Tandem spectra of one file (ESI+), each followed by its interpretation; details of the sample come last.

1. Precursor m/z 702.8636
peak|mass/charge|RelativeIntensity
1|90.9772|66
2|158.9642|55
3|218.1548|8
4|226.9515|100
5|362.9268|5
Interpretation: Unknown. tR 35 s.

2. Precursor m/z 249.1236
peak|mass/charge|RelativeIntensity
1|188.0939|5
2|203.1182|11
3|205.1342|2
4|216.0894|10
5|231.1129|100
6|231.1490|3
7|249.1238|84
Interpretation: C13H17N2O3+; most likely C13H16N2O3 as [M+H]+. No structure assigned. tR 40 s.
Structure candidates for C13H16N2O3 [M+H]+, most likely first: Cc1c(N)c(O)c2c(C)c3n(c2c1O)CCC3O, p=0.05 | Cc1c(CO)c2c(n1C)C(=O)C=C(N(C)C)C2=O, p=0.05 | CC1=C(N2CC2)C(=O)C(CCO)=C(N2CC2)C1=O, p=0.03 | none of these, p=0.87
Assigned peaks: 203.1182: C12H15N2O+ (loss of CH2O2) | 216.0894: C12H12N2O2+• | 231.1129: C13H15N2O2+ (loss of H2O) | 249.1238: precursor

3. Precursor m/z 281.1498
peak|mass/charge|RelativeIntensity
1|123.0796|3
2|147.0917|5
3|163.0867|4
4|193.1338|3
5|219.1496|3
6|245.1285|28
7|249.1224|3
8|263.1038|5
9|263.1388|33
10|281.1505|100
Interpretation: Ion formula C14H21N2O4+; adduct and structure open. tR 40 s.
Assigned peaks: 147.0917: C9H11N2+ (loss of C5H10O4) | 163.0867: C9H11N2O+ (loss of C5H10O3) | 193.1338: C11H17N2O+ (loss of C3H4O3) | 219.1496: C13H19N2O+ (loss of CH2O3) | 245.1285: C14H17N2O2+ (loss of 2 H2O) | 263.1388: C14H19N2O3+ (loss of H2O) | 281.1505: precursor

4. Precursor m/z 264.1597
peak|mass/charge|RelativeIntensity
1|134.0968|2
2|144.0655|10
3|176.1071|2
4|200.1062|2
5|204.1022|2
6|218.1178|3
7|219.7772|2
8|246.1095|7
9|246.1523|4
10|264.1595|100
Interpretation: Ion formula C15H22NO3+; adduct and structure open. tR 40 s.
Assigned peaks: 134.0968: C9H12N+ (loss of C6H10O3) | 144.0655: C6H10NO3+ (loss of C9H12) | 176.1071: C11H14NO+ (loss of C4H8O2) | 204.1022: C12H14NO2+ (loss of C3H8O) | 218.1178: C13H16NO2+ (loss of C2H6O) | 264.1595: precursor

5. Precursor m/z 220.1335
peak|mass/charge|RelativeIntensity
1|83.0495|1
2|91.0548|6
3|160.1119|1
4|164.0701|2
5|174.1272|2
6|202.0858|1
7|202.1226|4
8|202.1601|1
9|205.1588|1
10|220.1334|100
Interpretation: C13H18NO2+; most likely C13H17NO2 as [M+H]+. No structure assigned. tR 41 s.
Structure candidates for C13H17NO2 [M+H]+, most likely first: 1-benzylpiperidine-4-carboxylic acid, O=C(O)C1CCN(Cc2ccccc2)CC1, p=0.07 | CC1(O)CCN(Cc2ccccc2)CC1=O (in silico), p=0.03 | none of these, p=0.90
Assigned peaks: 83.0495: C5H7O+ (loss of C8H11NO) | 91.0548: C7H7+ (loss of C6H11NO2) | 160.1119: C11H14N+ (loss of C2H4O2) | 164.0701: C9H10NO2+ (loss of C4H8) | 202.1226: C13H16NO+ (loss of H2O) | 220.1334: precursor

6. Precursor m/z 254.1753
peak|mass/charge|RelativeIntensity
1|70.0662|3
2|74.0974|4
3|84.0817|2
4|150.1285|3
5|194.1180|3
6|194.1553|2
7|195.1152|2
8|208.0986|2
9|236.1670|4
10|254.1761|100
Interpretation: Ion formula C14H24NO3+; adduct and structure open. tR 41 s.
Assigned peaks: 70.0662: C4H8N+ (loss of C10H16O3) | 74.0974: C4H12N+ (loss of C10H12O3) | 84.0817: C5H10N+ (loss of C9H14O3) | 150.1285: C10H16N+ (loss of C4H8O3) | 194.1180: C11H16NO2+ (loss of C3H8O) | 194.1553: C12H20NO+ (loss of C2H4O2) | 254.1761: precursor

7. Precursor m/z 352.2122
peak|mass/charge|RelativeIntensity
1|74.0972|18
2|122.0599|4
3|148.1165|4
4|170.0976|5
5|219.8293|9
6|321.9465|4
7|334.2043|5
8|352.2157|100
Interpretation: No annotation. tR 42 s.

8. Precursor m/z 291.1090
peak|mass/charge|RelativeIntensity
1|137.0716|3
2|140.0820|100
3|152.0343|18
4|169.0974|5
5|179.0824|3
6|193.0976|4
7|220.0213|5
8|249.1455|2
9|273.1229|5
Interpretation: Best ion formula, uncertain: C13H15N4O4+. tR 42 s.
Assigned peaks: 140.0820: C6H10N3O+ (loss of C7H5NO3) | 152.0343: C7H6NO3+ (loss of C6H9N3O) | 193.0976: C10H13N2O2+ (loss of C3H2N2O2)

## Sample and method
Source given for the study: environmental samples
Acquired on: Q Exactive HF
Preparation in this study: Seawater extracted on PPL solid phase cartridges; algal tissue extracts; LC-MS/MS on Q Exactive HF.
Sample: extract: PPL solid phase extraction; setting: kelp forest site 2; material: seawater dissolved organic matter; water position: Benthos
Study: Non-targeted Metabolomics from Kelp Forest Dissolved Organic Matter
